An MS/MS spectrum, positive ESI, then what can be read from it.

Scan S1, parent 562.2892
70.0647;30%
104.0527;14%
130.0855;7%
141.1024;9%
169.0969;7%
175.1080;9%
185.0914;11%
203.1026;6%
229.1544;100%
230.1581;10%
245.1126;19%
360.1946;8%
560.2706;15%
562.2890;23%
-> Likely formula C24H43N5O8S ([M+H]+, ion C24H44N5O8S+). RT = 226 s.
Peak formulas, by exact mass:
  562.2890 C24H44N5O8S+ (precursor)
  360.1946 C16H30N3O4S+
  245.1126 C10H17N2O5+
  229.1544 C11H21N2O3+
  203.1026 C8H15N2O4+
  185.0914 C8H13N2O3+
  175.1080 C7H15N2O3+
  169.0969 C8H13N2O2+
  141.1024 C7H13N2O+
  130.0855 C6H12NO2+
  104.0527 C4H10NS+
  70.0647 C4H8N+

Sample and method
Species: Burkholderia
Acquired on: impact
Run details: extract: solid-phase extraction; time: 24 h; medium: LB; strain: Burkholderia cenocepacia K56-2
Dataset: Burkholderia trimethoprim LB
Repository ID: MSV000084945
